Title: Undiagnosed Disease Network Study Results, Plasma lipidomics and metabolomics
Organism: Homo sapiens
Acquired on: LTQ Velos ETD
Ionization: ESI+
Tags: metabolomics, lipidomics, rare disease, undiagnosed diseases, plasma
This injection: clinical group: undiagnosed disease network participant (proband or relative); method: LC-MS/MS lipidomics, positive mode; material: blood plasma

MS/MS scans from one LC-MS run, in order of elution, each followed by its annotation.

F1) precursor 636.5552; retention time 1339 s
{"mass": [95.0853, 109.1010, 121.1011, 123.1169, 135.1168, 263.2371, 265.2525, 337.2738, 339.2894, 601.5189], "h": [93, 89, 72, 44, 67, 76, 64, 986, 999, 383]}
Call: diacylglycerol; DG 18:1_18:2; C39H70O5; [M+NH4]+.
Fragment ions: 601.5189 C39H69O4+ (loss of H2O + NH3) | 339.2894 C21H39O3+ | 337.2738 C21H37O3+ | 265.2525 C18H33O+ | 263.2371 C18H31O+ | 135.1168 C10H15+ | 123.1169 C9H15+ | 121.1011 C9H13+ | 109.1010 C8H13+ | 95.0853 C7H11+

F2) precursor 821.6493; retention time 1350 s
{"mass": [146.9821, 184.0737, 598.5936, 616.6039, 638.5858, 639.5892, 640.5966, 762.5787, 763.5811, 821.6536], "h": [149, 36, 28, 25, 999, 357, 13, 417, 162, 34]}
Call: C46H91N2NaO6P+; most likely C46H91N2O6P as [M+Na]+. No structure assigned. Class: Sphingolipids. Confidence 0.99.
Fragment ions: 821.6536 precursor | 762.5787 C43H82NNaO6P+ (loss of C3H9N) | 146.9821 C2H5NaO4P+

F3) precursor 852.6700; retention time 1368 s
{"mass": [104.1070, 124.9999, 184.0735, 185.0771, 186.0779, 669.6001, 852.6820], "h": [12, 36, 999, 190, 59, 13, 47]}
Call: No confident match or formula.

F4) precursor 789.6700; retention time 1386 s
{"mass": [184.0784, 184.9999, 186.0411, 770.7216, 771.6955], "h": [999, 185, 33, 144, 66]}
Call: No annotation.

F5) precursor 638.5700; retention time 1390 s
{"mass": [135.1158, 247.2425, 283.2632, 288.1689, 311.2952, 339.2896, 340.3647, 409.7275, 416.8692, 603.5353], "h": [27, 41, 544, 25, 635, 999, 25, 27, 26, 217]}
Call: Level 3: DG 18:1_18:1 | C39H72O5 | [M+NH4]+.
Fragment ions: 603.5353 C39H71O4+ (loss of H2O + NH3) | 339.2896 C21H39O3+ | 311.2952 C20H39O2+ | 283.2632 C18H35O2+ | 247.2425 C18H31+

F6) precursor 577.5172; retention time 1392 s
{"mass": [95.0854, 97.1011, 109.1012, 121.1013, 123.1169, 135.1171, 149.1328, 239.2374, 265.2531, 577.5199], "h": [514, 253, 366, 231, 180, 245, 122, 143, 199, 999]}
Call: Ion formula C37H69O4+; adduct and structure open. Class: Glycerolipids. Confidence 1.00.
Fragment ions: 577.5199 precursor | 265.2531 C18H33O+ | 239.2374 C16H31O+ | 149.1328 C11H17+ | 135.1171 C10H15+ | 123.1169 C9H15+ | 121.1013 C9H13+ | 109.1012 C8H13+ | 97.1011 C7H13+ | 95.0854 C7H11+

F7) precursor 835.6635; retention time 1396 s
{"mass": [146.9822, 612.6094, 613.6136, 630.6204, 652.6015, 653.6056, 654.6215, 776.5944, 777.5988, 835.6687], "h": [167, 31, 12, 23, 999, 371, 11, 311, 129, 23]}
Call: C47H93N2NaO6P+; most likely C47H93N2O6P as [M+Na]+. No structure assigned. Class: Sphingolipids. Confidence 0.94.
Fragment ions: 835.6687 precursor | 776.5944 C44H84NNaO6P+ (loss of C3H9N) | 146.9822 C2H5NaO4P+

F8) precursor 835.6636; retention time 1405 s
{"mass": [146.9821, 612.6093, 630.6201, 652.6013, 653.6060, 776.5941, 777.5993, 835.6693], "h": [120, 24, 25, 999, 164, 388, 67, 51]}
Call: [M+Na]+ of SM 42:2;O2, C47H93N2O6P. Confidence 0.93.
Fragment ions: 835.6693 precursor | 776.5941 C44H84NNaO6P+ (loss of C3H9N) | 146.9821 C2H5NaO4P+

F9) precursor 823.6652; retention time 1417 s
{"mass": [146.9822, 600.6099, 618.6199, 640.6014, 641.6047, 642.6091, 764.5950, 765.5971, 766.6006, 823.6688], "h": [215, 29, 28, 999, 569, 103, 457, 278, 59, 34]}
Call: C46H93N2NaO6P+; most likely C46H93N2O6P as [M+Na]+. No structure assigned. Class: Sphingolipids. Confidence 0.98.
Fragment ions: 823.6688 precursor | 764.5950 C43H84NNaO6P+ (loss of C3H9N) | 146.9822 C2H5NaO4P+

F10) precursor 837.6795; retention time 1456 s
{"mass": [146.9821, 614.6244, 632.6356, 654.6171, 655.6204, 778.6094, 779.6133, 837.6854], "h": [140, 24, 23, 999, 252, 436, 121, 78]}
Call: C47H95N2NaO6P+; most likely C47H95N2O6P as [M+Na]+. No structure assigned. Class: Sphingolipids. Confidence 0.99.
Fragment ions: 837.6854 precursor | 778.6094 C44H86NNaO6P+ (loss of C3H9N) | 146.9821 C2H5NaO4P+

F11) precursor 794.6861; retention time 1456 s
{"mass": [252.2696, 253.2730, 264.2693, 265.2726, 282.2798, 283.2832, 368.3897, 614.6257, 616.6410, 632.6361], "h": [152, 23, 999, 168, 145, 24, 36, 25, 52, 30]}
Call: C48H92NO7+; most likely C48H93NO8 as [M+H-H2O]+. No structure assigned. Class: Sphingolipids. Confidence 0.99.
Fragment ions: 616.6410 C42H82NO+ | 282.2798 C18H36NO+ | 264.2693 C18H34N+ | 252.2696 C17H34N+

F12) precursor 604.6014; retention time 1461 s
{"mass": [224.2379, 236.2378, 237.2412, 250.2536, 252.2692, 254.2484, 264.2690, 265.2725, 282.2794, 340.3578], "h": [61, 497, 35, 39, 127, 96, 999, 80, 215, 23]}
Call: Fragments are those of a ceramide. Mass fits Cer 40:1;O2, C40H79NO3, as [M+H-H2O]+.
Fragment ions: 282.2794 C18H36NO+ | 264.2690 C18H34N+ | 254.2484 C16H32NO+ | 252.2692 C17H34N+ | 236.2378 C16H30N+ | 224.2379 C15H30N+

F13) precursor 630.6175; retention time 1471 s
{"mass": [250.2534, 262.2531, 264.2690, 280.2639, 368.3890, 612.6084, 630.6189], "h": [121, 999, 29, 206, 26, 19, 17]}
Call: Ion formula C42H80NO2+; adduct and structure open. Class: Fatty Acyls. Confidence 1.00.
Fragment ions: 630.6189 precursor | 280.2639 C18H34NO+ | 262.2531 C18H32N+ | 250.2534 C17H32N+

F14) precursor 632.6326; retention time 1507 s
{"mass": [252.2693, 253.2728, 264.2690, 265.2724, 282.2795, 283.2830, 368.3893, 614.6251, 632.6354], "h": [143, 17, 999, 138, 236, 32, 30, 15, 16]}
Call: Ion formula C42H82NO2+; adduct and structure open. Class: Sphingolipids. Confidence 1.00.
Fragment ions: 632.6354 precursor | 282.2795 C18H36NO+ | 264.2690 C18H34N+ | 252.2693 C17H34N+

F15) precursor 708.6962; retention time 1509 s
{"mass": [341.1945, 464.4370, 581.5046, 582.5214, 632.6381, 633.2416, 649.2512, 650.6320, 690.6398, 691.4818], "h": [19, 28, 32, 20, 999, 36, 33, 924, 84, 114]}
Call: No confident match or formula.

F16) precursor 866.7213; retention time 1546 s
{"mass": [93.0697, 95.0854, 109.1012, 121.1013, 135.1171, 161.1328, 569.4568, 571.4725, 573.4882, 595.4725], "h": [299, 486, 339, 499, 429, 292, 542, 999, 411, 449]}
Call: Lipid: TG 52:7 (C55H92O6, [M+NH4]+).
Fragment ions: 595.4725 C39H63O4+ | 573.4882 C37H65O4+ | 571.4725 C37H63O4+ | 569.4568 C37H61O4+ | 161.1328 C12H17+ | 135.1171 C10H15+ | 121.1013 C9H13+ | 109.1012 C8H13+ | 95.0854 C7H11+ | 93.0697 C7H9+

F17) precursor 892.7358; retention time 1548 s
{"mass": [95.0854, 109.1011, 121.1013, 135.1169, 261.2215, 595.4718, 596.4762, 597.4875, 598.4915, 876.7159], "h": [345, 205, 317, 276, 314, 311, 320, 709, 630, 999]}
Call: Lipid: TG 54:8 (C57H94O6, [M+NH4]+).
Fragment ions: 597.4875 C39H65O4+ | 595.4718 C39H63O4+ | 261.2215 C18H29O+ | 135.1169 C10H15+ | 121.1013 C9H13+ | 109.1011 C8H13+ | 95.0854 C7H11+

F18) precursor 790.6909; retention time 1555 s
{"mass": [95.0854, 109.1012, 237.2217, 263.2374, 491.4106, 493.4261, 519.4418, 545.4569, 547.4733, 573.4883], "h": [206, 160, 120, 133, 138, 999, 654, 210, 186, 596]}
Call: Lipid: TG 46:3 (C49H88O6, [M+NH4]+).
Fragment ions: 573.4883 C37H65O4+ | 547.4733 C35H63O4+ | 545.4569 C35H61O4+ | 519.4418 C33H59O4+ | 493.4261 C31H57O4+ | 491.4106 C31H55O4+ | 263.2374 C18H31O+ | 237.2217 C16H29O+ | 109.1012 C8H13+ | 95.0854 C7H11+

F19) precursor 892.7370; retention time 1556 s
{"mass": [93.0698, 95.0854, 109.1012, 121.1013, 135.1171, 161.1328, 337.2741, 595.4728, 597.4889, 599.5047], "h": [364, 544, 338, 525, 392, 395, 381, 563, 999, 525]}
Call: Lipid: TG 54:8 (C57H94O6, [M+NH4]+).
Fragment ions: 599.5047 C39H67O4+ | 597.4889 C39H65O4+ | 595.4728 C39H63O4+ | 337.2741 C21H37O3+ | 161.1328 C12H17+ | 135.1171 C10H15+ | 121.1013 C9H13+ | 109.1012 C8H13+ | 95.0854 C7H11+ | 93.0698 C7H9+

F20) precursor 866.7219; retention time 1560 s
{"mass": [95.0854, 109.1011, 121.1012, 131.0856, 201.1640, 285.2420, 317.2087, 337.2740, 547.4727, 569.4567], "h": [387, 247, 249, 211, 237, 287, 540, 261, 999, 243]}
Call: Level 3: TG 52:7 | C55H92O6 | [M+NH4]+.
Fragment ions: 569.4567 C37H61O4+ | 547.4727 C35H63O4+ | 337.2740 C21H37O3+ | 285.2420 C17H33O3+ | 201.1640 C15H21+ | 131.0856 C10H11+ | 121.1012 C9H13+ | 109.1011 C8H13+ | 95.0854 C7H11+

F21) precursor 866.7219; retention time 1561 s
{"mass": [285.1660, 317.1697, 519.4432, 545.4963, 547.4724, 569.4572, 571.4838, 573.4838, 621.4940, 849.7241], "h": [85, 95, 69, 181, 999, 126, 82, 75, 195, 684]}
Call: Ion formula C55H96NO6+; adduct and structure open. Class: Glycerolipids. Confidence 0.98.
Fragment ions: 849.7241 C55H95NO5+• | 621.4940 C37H67NO6+• | 569.4572 C37H61O4+ | 547.4724 C35H63O4+ | 545.4963 C39H63N+• | 519.4432 C33H59O4+

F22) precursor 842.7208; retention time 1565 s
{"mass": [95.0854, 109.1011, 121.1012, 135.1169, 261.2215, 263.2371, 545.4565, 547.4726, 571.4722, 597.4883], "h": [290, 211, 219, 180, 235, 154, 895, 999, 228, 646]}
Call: [M+NH4]+ of TG 50:5, C53H92O6 (rule-based lipid annotation).
Fragment ions: 597.4883 C39H65O4+ | 571.4722 C37H63O4+ | 547.4726 C35H63O4+ | 545.4565 C35H61O4+ | 263.2371 C18H31O+ | 261.2215 C18H29O+ | 135.1169 C10H15+ | 121.1012 C9H13+ | 109.1011 C8H13+ | 95.0854 C7H11+

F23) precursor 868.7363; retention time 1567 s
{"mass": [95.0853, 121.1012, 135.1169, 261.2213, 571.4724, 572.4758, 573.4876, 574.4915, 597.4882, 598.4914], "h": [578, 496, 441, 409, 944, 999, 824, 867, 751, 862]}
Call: Lipid: TG 52:6 (C55H94O6, [M+NH4]+). Sum composition; the individual chains are not resolved.
Fragment ions: 597.4882 C39H65O4+ | 573.4876 C37H65O4+ | 571.4724 C37H63O4+ | 261.2213 C18H29O+ | 135.1169 C10H15+ | 121.1012 C9H13+ | 95.0853 C7H11+

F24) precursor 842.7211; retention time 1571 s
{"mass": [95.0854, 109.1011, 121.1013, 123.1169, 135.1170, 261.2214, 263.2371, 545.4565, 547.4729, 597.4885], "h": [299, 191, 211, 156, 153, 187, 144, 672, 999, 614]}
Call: [M+NH4]+ of TG 50:5, C53H92O6 (rule-based lipid annotation).
Fragment ions: 597.4885 C39H65O4+ | 547.4729 C35H63O4+ | 545.4565 C35H61O4+ | 263.2371 C18H31O+ | 261.2214 C18H29O+ | 135.1170 C10H15+ | 123.1169 C9H15+ | 121.1013 C9H13+ | 109.1011 C8H13+ | 95.0854 C7H11+

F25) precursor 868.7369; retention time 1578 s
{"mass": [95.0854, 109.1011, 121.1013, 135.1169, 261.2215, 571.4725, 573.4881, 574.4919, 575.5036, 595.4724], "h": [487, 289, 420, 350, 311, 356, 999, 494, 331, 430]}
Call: Lipid: TG 52:6 (C55H94O6, [M+NH4]+). Only the total of carbons and double bonds is known.
Fragment ions: 595.4724 C39H63O4+ | 575.5036 C37H67O4+ | 573.4881 C37H65O4+ | 571.4725 C37H63O4+ | 261.2215 C18H29O+ | 135.1169 C10H15+ | 121.1013 C9H13+ | 109.1011 C8H13+ | 95.0854 C7H11+

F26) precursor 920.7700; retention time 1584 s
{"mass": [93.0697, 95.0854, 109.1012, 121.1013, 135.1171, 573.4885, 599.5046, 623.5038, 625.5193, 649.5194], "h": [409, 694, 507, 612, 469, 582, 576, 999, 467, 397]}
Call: [M+NH4]+ of TG 56:8, C59H98O6 (rule-based lipid annotation).
Fragment ions: 649.5194 C43H69O4+ | 625.5193 C41H69O4+ | 623.5038 C41H67O4+ | 599.5046 C39H67O4+ | 573.4885 C37H65O4+ | 135.1171 C10H15+ | 121.1013 C9H13+ | 109.1012 C8H13+ | 95.0854 C7H11+ | 93.0697 C7H9+

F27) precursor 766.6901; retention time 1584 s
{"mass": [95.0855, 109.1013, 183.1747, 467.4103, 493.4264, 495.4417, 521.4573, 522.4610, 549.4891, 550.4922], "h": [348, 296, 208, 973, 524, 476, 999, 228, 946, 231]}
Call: triacylglycerol; TG 44:1; C47H88O6; [M+NH4]+.
Fragment ions: 549.4891 C35H65O4+ | 521.4573 C33H61O4+ | 495.4417 C31H59O4+ | 493.4264 C31H57O4+ | 467.4103 C29H55O4+ | 183.1747 C12H23O+ | 109.1013 C8H13+ | 95.0855 C7H11+

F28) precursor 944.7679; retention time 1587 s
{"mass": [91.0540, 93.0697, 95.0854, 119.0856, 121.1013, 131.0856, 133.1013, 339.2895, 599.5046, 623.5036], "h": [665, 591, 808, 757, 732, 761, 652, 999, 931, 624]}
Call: Lipid: TG 58:10 (C61H98O6, [M+NH4]+).
Fragment ions: 623.5036 C41H67O4+ | 599.5046 C39H67O4+ | 339.2895 C21H39O3+ | 133.1013 C10H13+ | 131.0856 C10H11+ | 121.1013 C9H13+ | 119.0856 C9H11+ | 95.0854 C7H11+ | 93.0697 C7H9+ | 91.0540 C7H7+

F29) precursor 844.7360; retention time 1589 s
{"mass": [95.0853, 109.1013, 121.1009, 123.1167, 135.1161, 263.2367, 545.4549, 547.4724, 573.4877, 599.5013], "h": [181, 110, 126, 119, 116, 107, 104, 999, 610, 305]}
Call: [M+NH4]+ of TG 50:4, C53H94O6 (rule-based lipid annotation).
Fragment ions: 599.5013 C39H67O4+ | 573.4877 C37H65O4+ | 547.4724 C35H63O4+ | 545.4549 C35H61O4+ | 263.2367 C18H31O+ | 135.1161 C10H15+ | 123.1167 C9H15+ | 121.1009 C9H13+ | 109.1013 C8H13+ | 95.0853 C7H11+

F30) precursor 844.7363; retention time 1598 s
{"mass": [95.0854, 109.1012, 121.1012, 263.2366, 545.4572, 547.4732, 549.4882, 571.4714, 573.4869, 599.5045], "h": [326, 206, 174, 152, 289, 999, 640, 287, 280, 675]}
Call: Level 3: TG 50:4 | C53H94O6 | [M+NH4]+.
Fragment ions: 599.5045 C39H67O4+ | 573.4869 C37H65O4+ | 571.4714 C37H63O4+ | 549.4882 C35H65O4+ | 547.4732 C35H63O4+ | 545.4572 C35H61O4+ | 263.2366 C18H31O+ | 121.1012 C9H13+ | 109.1012 C8H13+ | 95.0854 C7H11+

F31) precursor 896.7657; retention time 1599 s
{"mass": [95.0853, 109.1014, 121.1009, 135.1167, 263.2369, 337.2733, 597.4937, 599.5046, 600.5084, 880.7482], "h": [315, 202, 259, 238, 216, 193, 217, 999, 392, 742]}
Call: Ion formula C57H102NO6+; adduct and structure open. Class: Glycerolipids. Confidence 1.00.
Fragment ions: 880.7482 C57H100O6+• | 599.5046 C39H67O4+ | 337.2733 C21H37O3+ | 263.2369 C18H31O+ | 135.1167 C10H15+ | 121.1009 C9H13+ | 109.1014 C8H13+ | 95.0853 C7H11+

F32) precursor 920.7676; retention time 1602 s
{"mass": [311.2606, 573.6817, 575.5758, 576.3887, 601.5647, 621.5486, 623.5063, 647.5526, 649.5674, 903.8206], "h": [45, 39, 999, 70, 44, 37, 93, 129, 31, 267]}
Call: Ion formula probably C59H102NO6+.
Fragment ions: 623.5063 C41H67O4+ | 575.5758 C39H75O2+

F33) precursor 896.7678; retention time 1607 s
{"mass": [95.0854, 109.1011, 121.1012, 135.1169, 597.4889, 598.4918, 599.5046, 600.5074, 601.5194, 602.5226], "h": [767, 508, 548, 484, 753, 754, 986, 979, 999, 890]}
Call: triacylglycerol; TG 54:6; C57H98O6; [M+NH4]+.
Fragment ions: 601.5194 C39H69O4+ | 599.5046 C39H67O4+ | 597.4889 C39H65O4+ | 135.1169 C10H15+ | 121.1012 C9H13+ | 109.1011 C8H13+ | 95.0854 C7H11+

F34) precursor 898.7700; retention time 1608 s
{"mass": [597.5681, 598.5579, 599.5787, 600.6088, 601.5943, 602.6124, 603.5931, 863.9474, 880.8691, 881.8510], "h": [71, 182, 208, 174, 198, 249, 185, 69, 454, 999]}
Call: No confident match or formula.

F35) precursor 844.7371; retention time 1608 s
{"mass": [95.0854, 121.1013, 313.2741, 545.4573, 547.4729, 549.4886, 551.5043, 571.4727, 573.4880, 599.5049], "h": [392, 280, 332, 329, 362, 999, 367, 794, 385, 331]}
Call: [M+NH4]+ of TG 50:4, C53H94O6 (rule-based lipid annotation).
Fragment ions: 599.5049 C39H67O4+ | 573.4880 C37H65O4+ | 571.4727 C37H63O4+ | 551.5043 C35H67O4+ | 549.4886 C35H65O4+ | 547.4729 C35H63O4+ | 545.4573 C35H61O4+ | 313.2741 C19H37O3+ | 121.1013 C9H13+ | 95.0854 C7H11+

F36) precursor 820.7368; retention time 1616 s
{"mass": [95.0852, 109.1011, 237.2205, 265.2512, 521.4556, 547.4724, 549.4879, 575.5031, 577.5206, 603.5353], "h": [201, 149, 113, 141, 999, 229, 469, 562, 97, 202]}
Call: Level 3: TG 48:2 | C51H94O6 | [M+NH4]+.
Fragment ions: 603.5353 C39H71O4+ | 577.5206 C37H69O4+ | 575.5031 C37H67O4+ | 549.4879 C35H65O4+ | 547.4724 C35H63O4+ | 521.4556 C33H61O4+ | 237.2205 C16H29O+ | 109.1011 C8H13+ | 95.0852 C7H11+

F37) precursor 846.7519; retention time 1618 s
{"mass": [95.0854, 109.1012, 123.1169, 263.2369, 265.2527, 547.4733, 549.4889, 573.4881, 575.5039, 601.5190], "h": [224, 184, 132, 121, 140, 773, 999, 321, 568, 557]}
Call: Level 3: TG 50:3 | C53H96O6 | [M+NH4]+.
Fragment ions: 601.5190 C39H69O4+ | 575.5039 C37H67O4+ | 573.4881 C37H65O4+ | 549.4889 C35H65O4+ | 547.4733 C35H63O4+ | 265.2527 C18H33O+ | 263.2369 C18H31O+ | 123.1169 C9H15+ | 109.1012 C8H13+ | 95.0854 C7H11+

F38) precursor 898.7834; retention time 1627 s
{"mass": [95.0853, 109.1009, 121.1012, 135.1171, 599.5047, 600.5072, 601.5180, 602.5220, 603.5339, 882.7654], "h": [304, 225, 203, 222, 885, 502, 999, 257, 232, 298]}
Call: Level 3: TG 54:5 | C57H100O6 | [M+NH4]+.
Fragment ions: 882.7654 C57H102O6+• | 603.5339 C39H71O4+ | 601.5180 C39H69O4+ | 599.5047 C39H67O4+ | 135.1171 C10H15+ | 121.1012 C9H13+ | 109.1009 C8H13+ | 95.0853 C7H11+
